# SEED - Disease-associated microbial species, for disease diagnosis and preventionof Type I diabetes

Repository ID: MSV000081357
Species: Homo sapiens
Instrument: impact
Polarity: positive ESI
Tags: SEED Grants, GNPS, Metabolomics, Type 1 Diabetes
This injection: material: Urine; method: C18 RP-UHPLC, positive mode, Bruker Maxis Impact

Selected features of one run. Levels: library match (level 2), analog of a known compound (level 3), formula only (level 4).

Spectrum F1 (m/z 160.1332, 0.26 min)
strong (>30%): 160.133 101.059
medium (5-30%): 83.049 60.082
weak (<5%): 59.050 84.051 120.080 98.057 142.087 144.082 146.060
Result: Composition C8H18NO2+; not identified further.
Assigned peaks: 160.133: precursor; 101.059: C5H9O2+; 83.049: C5H7O+; 60.082: C3H10N+; 59.050: C3H7O+

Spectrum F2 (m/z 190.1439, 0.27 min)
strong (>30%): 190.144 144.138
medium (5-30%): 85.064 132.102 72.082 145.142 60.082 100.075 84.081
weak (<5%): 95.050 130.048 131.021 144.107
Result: Likely formula C9H19NO3 ([M+H]+, ion C9H20NO3+).
Assigned peaks: 190.144: precursor; 144.138: C8H18NO+; 132.102: C6H14NO2+; 100.075: C5H10NO+; 95.050: C6H7O+; 85.064: C5H9O+; 84.081: C5H10N+; 72.082: C4H10N+; 60.082: C3H10N+

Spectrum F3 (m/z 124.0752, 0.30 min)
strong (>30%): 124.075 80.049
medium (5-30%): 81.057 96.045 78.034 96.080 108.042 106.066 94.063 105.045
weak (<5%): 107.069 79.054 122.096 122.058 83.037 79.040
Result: Likely formula C7H9NO ([M+H]+, ion C7H10NO+).
Assigned peaks: 124.075: precursor; 106.066: C7H8N+; 96.080: C6H10N+; 96.045: C5H6NO+; 94.063: C6H8N+; 80.049: C5H6N+; 79.054: C6H7+; 78.034: C5H4N+

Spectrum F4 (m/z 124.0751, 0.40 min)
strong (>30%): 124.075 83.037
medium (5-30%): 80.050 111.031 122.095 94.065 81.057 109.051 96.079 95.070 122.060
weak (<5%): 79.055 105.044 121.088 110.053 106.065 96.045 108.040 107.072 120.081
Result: Likely formula C7H9NO ([M+H]+, ion C7H10NO+).
Assigned peaks: 124.075: precursor; 106.065: C7H8N+; 96.079: C6H10N+; 96.045: C5H6NO+; 94.065: C6H8N+; 80.050: C5H6N+; 79.055: C6H7+

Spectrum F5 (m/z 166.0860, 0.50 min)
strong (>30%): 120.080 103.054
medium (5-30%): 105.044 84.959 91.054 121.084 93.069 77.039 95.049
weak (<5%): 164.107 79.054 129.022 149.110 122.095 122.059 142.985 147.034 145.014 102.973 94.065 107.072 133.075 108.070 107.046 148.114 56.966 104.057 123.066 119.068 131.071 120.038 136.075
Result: Level 3: C9H11NO2 | [M+H]+ | Phenylalanine or isomer | c1cccc(CC(N)C(=O)O)c1.
Assigned peaks: 120.080: C8H10N+; 103.054: C8H7+; 95.049: C6H7O+; 93.069: C7H9+; 91.054: C7H7+; 79.054: C6H7+

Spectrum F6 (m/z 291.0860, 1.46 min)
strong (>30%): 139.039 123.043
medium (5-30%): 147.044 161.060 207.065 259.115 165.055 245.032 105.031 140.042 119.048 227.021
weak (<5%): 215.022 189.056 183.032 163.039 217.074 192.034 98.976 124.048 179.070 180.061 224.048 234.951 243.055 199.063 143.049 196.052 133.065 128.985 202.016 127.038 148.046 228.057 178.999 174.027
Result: Level 3: C15H14O6 | [M+H]+ | epicatechin or isomer | Oc1cc(O)c2c(c1)OC(c1ccc(O)c(O)c1)C(O)C2 Ambiguous: 3`,4,4`,5,7-Pentahydroxyflavan (Oc1cc(O)c2c(c1)OC(c1ccc(O)c(O)c1)CC2O) fits too.
Assigned peaks: 207.065: C11H11O4+; 189.056: C11H9O3+; 179.070: C10H11O3+; 165.055: C9H9O3+; 163.039: C9H7O3+; 161.060: C10H9O2+; 147.044: C9H7O2+; 143.049: C10H7O+; 139.039: C7H7O3+; 133.065: C9H9O+; 127.038: C6H7O3+; 123.043: C7H7O2+; 119.048: C8H7O+

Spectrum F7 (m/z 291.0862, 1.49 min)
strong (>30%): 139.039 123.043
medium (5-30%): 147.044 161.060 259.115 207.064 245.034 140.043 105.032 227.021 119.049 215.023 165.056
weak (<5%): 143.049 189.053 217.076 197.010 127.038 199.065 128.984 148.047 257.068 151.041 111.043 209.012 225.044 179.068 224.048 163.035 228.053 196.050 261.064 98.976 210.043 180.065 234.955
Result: Tentative: epicatechin (C15H14O6, [M+H]+), Oc1cc(O)c2c(c1)OC(c1ccc(O)c(O)c1)C(O)C2, or a close isomer. Ambiguous: 3`,4,4`,5,7-Pentahydroxyflavan (Oc1cc(O)c2c(c1)OC(c1ccc(O)c(O)c1)CC2O) fits too.
Assigned peaks: 207.064: C11H11O4+; 189.053: C11H9O3+; 165.056: C9H9O3+; 161.060: C10H9O2+; 151.041: C8H7O3+; 147.044: C9H7O2+; 143.049: C10H7O+; 139.039: C7H7O3+; 127.038: C6H7O3+; 123.043: C7H7O2+; 119.049: C8H7O+; 111.043: C6H7O2+

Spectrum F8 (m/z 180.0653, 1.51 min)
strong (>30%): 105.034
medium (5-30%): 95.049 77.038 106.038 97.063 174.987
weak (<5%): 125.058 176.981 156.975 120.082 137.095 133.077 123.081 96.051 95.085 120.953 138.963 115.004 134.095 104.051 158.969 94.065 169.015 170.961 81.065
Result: Composition C9H10NO3+; not identified further.
Assigned peaks: 105.034: C7H5O+; 97.063: C6H9O+; 95.049: C6H7O+; 77.038: C6H5+

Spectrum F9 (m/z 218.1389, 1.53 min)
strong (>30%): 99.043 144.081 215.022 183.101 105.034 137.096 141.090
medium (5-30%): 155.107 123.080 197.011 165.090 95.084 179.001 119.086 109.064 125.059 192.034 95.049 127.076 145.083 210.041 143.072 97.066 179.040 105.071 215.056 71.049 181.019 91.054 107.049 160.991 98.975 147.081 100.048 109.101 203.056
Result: Likely formula C10H16O4 ([M+NH4]+, ion C10H20NO4+).
Possible structures for C10H16O4 [M+NH4]+ (probability): 6,9-dioxo-decanoic acid, CC(=O)CCC(=O)CCCCC(=O)O 32%; 4-acetyl-4-hydroxyoctane-2,7-dione, CC(=O)CCC(O)(CC(C)=O)C(C)=O 3%; other 65%
Assigned peaks: 183.101: C10H15O3+; 165.090: C10H13O2+; 155.107: C9H15O2+; 147.081: C10H11O+; 143.072: C7H11O3+; 141.090: C8H13O2+; 137.096: C9H13O+; 127.076: C7H11O2+; 125.059: C7H9O2+; 123.080: C8H11O+; 119.086: C9H11+; 109.101: C8H13+; 109.064: C7H9O+; 107.049: C7H7O+; 105.071: C8H9+; 105.034: C7H5O+; 99.043: C5H7O2+; 97.066: C6H9O+; 95.084: C7H11+; 95.049: C6H7O+; 91.054: C7H7+; 71.049: C4H7O+

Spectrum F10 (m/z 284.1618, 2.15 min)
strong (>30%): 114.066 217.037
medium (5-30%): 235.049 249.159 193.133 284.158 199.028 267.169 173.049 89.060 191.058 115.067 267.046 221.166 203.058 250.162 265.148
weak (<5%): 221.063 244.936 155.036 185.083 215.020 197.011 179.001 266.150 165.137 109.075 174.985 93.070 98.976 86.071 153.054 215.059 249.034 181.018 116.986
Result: Unassigned.

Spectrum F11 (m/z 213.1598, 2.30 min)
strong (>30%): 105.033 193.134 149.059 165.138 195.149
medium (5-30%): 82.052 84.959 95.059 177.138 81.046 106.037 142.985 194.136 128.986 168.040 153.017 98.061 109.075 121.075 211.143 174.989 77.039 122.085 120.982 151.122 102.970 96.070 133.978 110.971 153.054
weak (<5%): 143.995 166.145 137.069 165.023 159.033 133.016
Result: Likely formula C11H20N2O2 ([M+H]+, ion C11H21N2O2+).
Assigned peaks: 195.149: C11H19N2O+; 177.138: C11H17N2+; 165.138: C10H17N2+; 151.122: C9H15N2+; 109.075: C6H9N2+; 105.033: C7H5O+; 98.061: C5H8NO+; 95.059: C5H7N2+; 81.046: C4H5N2+; 77.039: C6H5+

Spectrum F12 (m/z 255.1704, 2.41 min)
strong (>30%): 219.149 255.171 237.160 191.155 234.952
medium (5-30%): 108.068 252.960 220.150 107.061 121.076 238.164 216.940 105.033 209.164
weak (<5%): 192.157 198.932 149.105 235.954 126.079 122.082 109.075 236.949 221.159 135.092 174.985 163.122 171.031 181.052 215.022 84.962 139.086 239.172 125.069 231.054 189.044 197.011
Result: Likely formula C13H22N2O3 ([M+H]+, ion C13H23N2O3+). Likely class: Hydroxy acids and derivatives.
Assigned peaks: 255.171: precursor; 237.160: C13H21N2O2+; 219.149: C13H19N2O+; 209.164: C12H21N2O+; 191.155: C12H19N2+; 121.076: C7H9N2+; 107.061: C6H7N2+; 105.033: C7H5O+

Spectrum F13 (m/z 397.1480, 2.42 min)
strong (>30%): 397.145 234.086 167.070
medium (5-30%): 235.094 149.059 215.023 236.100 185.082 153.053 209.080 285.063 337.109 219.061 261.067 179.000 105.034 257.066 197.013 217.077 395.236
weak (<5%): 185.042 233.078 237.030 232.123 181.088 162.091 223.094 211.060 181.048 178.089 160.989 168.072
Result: Likely formula C17H26O9 ([M+Na]+, ion C17H26NaO9+).
Possible structures for C17H26O9 [M+Na]+ (probability): Dihydrosyringin, COc1cc(CCCO)cc(OC)c1OC1OC(CO)C(O)C(O)C1O 33%; other 67%
Assigned peaks: 397.145: precursor; 285.063: C12H13O8+; 235.094: C11H16NaO4+; 233.078: C11H14NaO4+; 219.061: C10H12NaO4+; 185.082: C9H13O4+; 185.042: C6H10NaO5+; 153.053: C6H10NaO3+; 105.034: C7H5O+

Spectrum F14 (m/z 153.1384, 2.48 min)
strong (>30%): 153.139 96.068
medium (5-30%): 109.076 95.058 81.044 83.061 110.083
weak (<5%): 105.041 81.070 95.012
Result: Composition C9H17N2+; not identified further. Likely class: Azoles.
Assigned peaks: 153.139: precursor; 109.076: C6H9N2+; 83.061: C4H7N2+; 81.070: C6H9+; 81.044: C4H5N2+

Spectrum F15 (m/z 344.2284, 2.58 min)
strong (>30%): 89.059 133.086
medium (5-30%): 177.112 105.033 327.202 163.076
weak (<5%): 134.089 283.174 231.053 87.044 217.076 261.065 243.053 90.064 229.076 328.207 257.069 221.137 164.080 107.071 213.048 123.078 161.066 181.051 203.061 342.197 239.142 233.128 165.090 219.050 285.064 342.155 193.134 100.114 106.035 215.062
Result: C14H30O8, seen as [M+NH4]+; assigned to heptaethylene glycol, OCCOCCOCCOCCOCCOCCOCCO. Likely class: Organooxygen compounds.
Possible structures for C14H30O8 [M+NH4]+ (probability): heptaethylene glycol, OCCOCCOCCOCCOCCOCCOCCO 92%; other 8%
Assigned peaks: 327.202: C14H31O8+; 283.174: C12H27O7+ (*OCCOCCOCCOCCOCCOCCO); 177.112: C8H17O4+ (*CCOCCOCCOCCO); 163.076: C10H11O2+; 133.086: C6H13O3+ (*CCOCCOCCO); 105.033: C7H5O+; 89.059: C4H9O2+ (*CCOCCO)

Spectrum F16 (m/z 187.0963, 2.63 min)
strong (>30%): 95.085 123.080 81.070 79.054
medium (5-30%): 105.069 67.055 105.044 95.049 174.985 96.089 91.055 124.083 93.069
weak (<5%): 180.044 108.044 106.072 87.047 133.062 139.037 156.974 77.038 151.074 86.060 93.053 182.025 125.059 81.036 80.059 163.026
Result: Likely formula C9H14O4 ([M+H]+, ion C9H15O4+).
Assigned peaks: 123.080: C8H11O+; 105.069: C8H9+; 95.085: C7H11+; 95.049: C6H7O+; 93.069: C7H9+; 91.055: C7H7+; 81.070: C6H9+; 79.054: C6H7+; 67.055: C5H7+

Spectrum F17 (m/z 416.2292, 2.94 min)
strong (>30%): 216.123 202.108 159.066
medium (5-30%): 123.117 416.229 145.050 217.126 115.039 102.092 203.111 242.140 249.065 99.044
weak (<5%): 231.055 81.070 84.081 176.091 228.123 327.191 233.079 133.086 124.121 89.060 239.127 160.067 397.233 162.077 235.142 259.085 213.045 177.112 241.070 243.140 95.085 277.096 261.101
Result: Likely formula C20H33NO8 ([M+H]+, ion C20H34NO8+).
Possible structures for C20H33NO8 [M+H]+ (probability): COC(=O)CCC(=O)OCCN1C(C)(C)CC(OC(=O)CCC(=O)O)CC1(C)C (in silico) 17%; other 83%
Assigned peaks: 416.229: precursor; 242.140: C12H20NO4+; 216.123: C10H18NO4+; 202.108: C9H16NO4+; 176.091: C7H14NO4+; 159.066: C7H11O4+; 145.050: C6H9O4+; 123.117: C9H15+; 115.039: C5H7O3+; 102.092: C5H12NO+; 99.044: C5H7O2+; 84.081: C5H10N+; 81.070: C6H9+

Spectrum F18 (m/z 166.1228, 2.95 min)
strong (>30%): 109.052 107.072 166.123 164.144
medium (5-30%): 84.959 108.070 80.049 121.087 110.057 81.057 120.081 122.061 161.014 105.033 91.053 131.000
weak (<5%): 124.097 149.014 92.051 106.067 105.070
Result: Composition C10H16NO+; not identified further.
Assigned peaks: 166.123: precursor; 122.061: C7H8NO+; 120.081: C8H10N+; 92.051: C6H6N+; 91.053: C7H7+; 80.049: C5H6N+
